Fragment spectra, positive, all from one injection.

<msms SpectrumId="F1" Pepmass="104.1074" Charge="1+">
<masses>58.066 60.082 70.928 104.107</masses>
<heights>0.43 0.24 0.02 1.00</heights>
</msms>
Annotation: C5H14NO, seen as [M]+; assigned to Choline, C[N+](C)(C)CCO. Class: Organonitrogen compounds. Estimated probability 0.95. Eluted at 10.0 min.
Peak assignments: 104.107 precursor | 60.082 C3H10N+ protonated trimethylamine | 58.066 C3H8N+ dimethyliminium
Ranked candidates for C5H14NO [M]+: 0.95 Choline, C[N+](C)(C)CCO | 0.05 none of these

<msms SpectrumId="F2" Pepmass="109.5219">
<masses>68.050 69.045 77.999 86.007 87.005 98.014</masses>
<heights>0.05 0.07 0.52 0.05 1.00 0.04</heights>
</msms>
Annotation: Unassigned. Eluted at 10.1 min.

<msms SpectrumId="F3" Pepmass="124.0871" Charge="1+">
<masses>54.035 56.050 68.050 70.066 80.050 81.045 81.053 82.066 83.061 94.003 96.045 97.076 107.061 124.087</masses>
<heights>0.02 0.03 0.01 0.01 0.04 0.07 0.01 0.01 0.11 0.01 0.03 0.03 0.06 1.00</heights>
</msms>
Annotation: Ion formula C6H10N3+; adduct and structure open. Estimated probability 1.00. Eluted at 10.1 min.
Peak assignments: 124.087 precursor | 107.061 C6H7N2+ (loss of NH3) | 97.076 C5H9N2+ (loss of HCN) | 83.061 C4H7N2+ (loss of C2H3N) | 82.066 C5H8N+ (loss of CH2N2) | 81.045 C4H5N2+ (loss of C2H5N) | 80.050 C5H6N+ (loss of CH4N2) | 70.066 C4H8N+ (loss of C2H2N2) | 68.050 C4H6N+ (loss of C2H4N2) | 56.050 C3H6N+ (loss of C3H4N2) | 54.035 C3H4N+ (loss of C3H6N2)

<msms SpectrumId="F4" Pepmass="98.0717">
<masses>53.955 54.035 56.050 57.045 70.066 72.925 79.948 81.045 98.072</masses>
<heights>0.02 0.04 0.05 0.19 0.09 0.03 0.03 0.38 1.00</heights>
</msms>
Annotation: Unknown. Eluted at 10.1 min.

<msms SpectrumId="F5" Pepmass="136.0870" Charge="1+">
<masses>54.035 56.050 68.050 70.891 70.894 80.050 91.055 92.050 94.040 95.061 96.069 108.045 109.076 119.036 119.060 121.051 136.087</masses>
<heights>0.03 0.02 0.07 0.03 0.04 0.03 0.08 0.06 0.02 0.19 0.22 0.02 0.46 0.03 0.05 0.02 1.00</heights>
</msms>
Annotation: Ion formula C7H10N3+; adduct and structure open. Estimated probability 1.00. Eluted at 10.2 min.
Peak assignments: 136.087 precursor | 119.060 C7H7N2+ (loss of NH3) | 109.076 C6H9N2+ (loss of HCN) | 95.061 C5H7N2+ (loss of C2H3N) | 94.040 C4H4N3+ (loss of C3H6) | 92.050 C6H6N+ (loss of CH4N2) | 80.050 C5H6N+ (loss of C2H4N2) | 68.050 C4H6N+ (loss of C3H4N2) | 56.050 C3H6N+ (loss of C4H4N2) | 54.035 C3H4N+ (loss of C4H6N2)

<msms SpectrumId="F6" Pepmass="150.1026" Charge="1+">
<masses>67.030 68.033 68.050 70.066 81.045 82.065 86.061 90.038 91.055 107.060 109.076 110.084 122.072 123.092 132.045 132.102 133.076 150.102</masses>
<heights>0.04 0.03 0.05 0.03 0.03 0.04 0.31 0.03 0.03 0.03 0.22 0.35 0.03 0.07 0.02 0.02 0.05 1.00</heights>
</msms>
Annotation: Ion formula C8H12N3+; adduct and structure open. Estimated probability 0.99. Eluted at 10.3 min.
Peak assignments: 150.102 precursor | 133.076 C8H9N2+ (loss of NH3) | 123.092 C7H11N2+ (loss of HCN) | 122.072 C6H8N3+ (loss of C2H4) | 109.076 C6H9N2+ (loss of C2H3N) | 107.060 C6H7N2+ (loss of C2H5N) | 91.055 C7H7+ (loss of CH5N3) | 82.065 C5H8N+ (loss of C3H4N2) | 81.045 C4H5N2+ (loss of C4H7N) | 70.066 C4H8N+ (loss of C4H4N2) | 68.050 C4H6N+ (loss of C4H6N2) | 67.030 C3H3N2+ (loss of C5H9N)

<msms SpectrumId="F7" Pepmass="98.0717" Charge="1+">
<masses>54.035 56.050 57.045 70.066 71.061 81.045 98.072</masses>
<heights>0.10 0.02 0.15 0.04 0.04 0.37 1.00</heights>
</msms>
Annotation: Ion formula C4H8N3+; adduct and structure open. Estimated probability 1.00. Eluted at 10.3 min.
Peak assignments: 98.072 precursor | 81.045 C4H5N2+ (loss of NH3) | 71.061 C3H7N2+ (loss of HCN) | 57.045 C2H5N2+ (loss of C2H3N) | 56.050 C3H6N+ (loss of CH2N2) | 54.035 C3H4N+ (loss of CH4N2)

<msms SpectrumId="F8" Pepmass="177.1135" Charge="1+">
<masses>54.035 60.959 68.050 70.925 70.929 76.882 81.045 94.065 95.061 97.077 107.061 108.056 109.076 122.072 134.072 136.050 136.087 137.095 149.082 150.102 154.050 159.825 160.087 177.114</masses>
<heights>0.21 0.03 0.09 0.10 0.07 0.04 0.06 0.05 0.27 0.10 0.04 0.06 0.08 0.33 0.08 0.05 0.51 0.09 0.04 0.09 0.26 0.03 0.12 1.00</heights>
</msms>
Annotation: Ion formula C9H13N4+; adduct and structure open. Estimated probability 1.00. Eluted at 10.3 min.
Peak assignments: 177.114 precursor | 160.087 C9H10N3+ (loss of NH3) | 150.102 C8H12N3+ (loss of HCN) | 149.082 C7H9N4+ (loss of C2H4) | 137.095 C7H11N3+• | 136.087 C7H10N3+ (loss of C2H3N) | 134.072 C7H8N3+ (loss of C2H5N) | 122.072 C6H8N3+ (loss of C3H5N) | 109.076 C6H9N2+ (loss of C3H4N2) | 108.056 C5H6N3+ (loss of C4H7N) | 107.061 C6H7N2+ (loss of C3H6N2) | 97.077 C5H9N2+ (loss of C4H4N2) | 95.061 C5H7N2+ (loss of C4H6N2) | 94.065 C6H8N+ (loss of C3H5N3) | 81.045 C4H5N2+ (loss of C5H8N2) | 68.050 C4H6N+ (loss of C5H7N3) | 54.035 C3H4N+ (loss of C6H9N3)

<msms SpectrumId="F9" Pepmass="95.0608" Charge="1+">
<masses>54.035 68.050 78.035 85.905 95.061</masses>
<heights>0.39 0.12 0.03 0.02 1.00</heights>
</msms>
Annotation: Ion formula C5H7N2+; adduct and structure open. Estimated probability 1.00. Eluted at 10.3 min.
Peak assignments: 95.061 precursor | 78.035 C5H4N+ (loss of NH3) | 68.050 C4H6N+ (loss of HCN) | 54.035 C3H4N+ (loss of C2H3N)

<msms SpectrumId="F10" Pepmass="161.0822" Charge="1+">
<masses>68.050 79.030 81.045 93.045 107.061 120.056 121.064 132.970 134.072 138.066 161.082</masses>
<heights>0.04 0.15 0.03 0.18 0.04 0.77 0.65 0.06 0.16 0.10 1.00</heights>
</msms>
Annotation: Ion formula C8H9N4+; adduct and structure open. Estimated probability 1.00. Eluted at 10.4 min.
Peak assignments: 161.082 precursor | 134.072 C7H8N3+ (loss of HCN) | 121.064 C6H7N3+• | 120.056 C6H6N3+ (loss of C2H3N) | 107.061 C6H7N2+ (loss of C2H2N2) | 93.045 C5H5N2+ (loss of C3H4N2) | 81.045 C4H5N2+ (loss of C4H4N2) | 79.030 C4H3N2+ (loss of C4H6N2) | 68.050 C4H6N+ (loss of C4H3N3)

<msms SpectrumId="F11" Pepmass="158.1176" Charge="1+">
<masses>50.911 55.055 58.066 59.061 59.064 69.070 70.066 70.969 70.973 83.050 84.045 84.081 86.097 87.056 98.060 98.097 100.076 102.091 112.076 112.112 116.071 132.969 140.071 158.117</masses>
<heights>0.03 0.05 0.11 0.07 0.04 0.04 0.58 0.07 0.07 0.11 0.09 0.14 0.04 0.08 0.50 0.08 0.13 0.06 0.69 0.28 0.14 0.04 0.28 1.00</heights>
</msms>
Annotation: C8H16NO2+; most likely C8H15NO2 as [M+H]+. No structure assigned. Estimated probability 0.95. Eluted at 10.4 min.
Peak assignments: 158.117 precursor | 116.071 C5H10NO2+ (loss of C3H6) | 112.112 C7H14N+ (loss of CH2O2) | 112.076 C6H10NO+ (loss of C2H6O) | 102.091 C5H12NO+ (loss of C3H4O) | 100.076 C5H10NO+ (loss of C3H6O) | 98.097 C6H12N+ (loss of C2H4O2) | 98.060 C5H8NO+ (loss of C3H8O) | 86.097 C5H12N+ (loss of C3H4O2) | 84.081 C5H10N+ (loss of C3H6O2) | 84.045 C4H6NO+ (loss of C4H10O) | 83.050 C5H7O+ (loss of C3H9NO) | 70.066 C4H8N+ (loss of C4H8O2) | 69.070 C5H9+ (loss of C3H7NO2) | 58.066 C3H8N+ (loss of C5H8O2) | 55.055 C4H7+ (loss of C4H9NO2)
Ranked candidates for C8H15NO2 [M+H]+: 0.10 N-(3-hydroxypropyl)-3-methylbut-2-enamide, CC(C)=CC(=O)NCCCO | 0.06 N-(3-hydroxypropyl)pent-4-enamide, C=CCCC(=O)NCCCO | 0.05 N-(3-hydroxypropyl)-2-methylbut-2-enamide, CC=C(C)C(=O)NCCCO | 0.04 2-(cyclopropylamino)pentanoic acid, CCCC(NC1CC1)C(=O)O | 0.03 N-(3-hydroxypropyl)cyclobutanecarboxamide, O=C(NCCCO)C1CCC1 | 0.72 none of these

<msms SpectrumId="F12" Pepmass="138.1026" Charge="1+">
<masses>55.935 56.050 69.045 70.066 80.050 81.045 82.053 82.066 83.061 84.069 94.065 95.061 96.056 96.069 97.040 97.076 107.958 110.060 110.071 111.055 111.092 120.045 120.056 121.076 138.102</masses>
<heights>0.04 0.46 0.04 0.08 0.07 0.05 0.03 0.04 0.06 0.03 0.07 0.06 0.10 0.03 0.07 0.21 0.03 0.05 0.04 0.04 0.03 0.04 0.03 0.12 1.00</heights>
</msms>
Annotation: Ion formula C7H12N3+; adduct and structure open. Estimated probability 1.00. Eluted at 10.4 min.
Peak assignments: 138.102 precursor | 121.076 C7H9N2+ (loss of NH3) | 111.092 C6H11N2+ (loss of HCN) | 110.071 C5H8N3+ (loss of C2H4) | 97.076 C5H9N2+ (loss of C2H3N) | 96.056 C4H6N3+ (loss of C3H6) | 95.061 C5H7N2+ (loss of C2H5N) | 94.065 C6H8N+ (loss of CH4N2) | 83.061 C4H7N2+ (loss of C3H5N) | 82.066 C5H8N+ (loss of C2H4N2) | 81.045 C4H5N2+ (loss of C3H7N) | 80.050 C5H6N+ (loss of C2H6N2) | 70.066 C4H8N+ (loss of C3H4N2) | 69.045 C3H5N2+ (loss of C4H7N) | 56.050 C3H6N+ (loss of C4H6N2)

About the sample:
Mass spectrometer: Q Exactive Plus
Run type: standard
Material: carnitine standard
Method: positive mode, Q Exactive Plus
Dataset: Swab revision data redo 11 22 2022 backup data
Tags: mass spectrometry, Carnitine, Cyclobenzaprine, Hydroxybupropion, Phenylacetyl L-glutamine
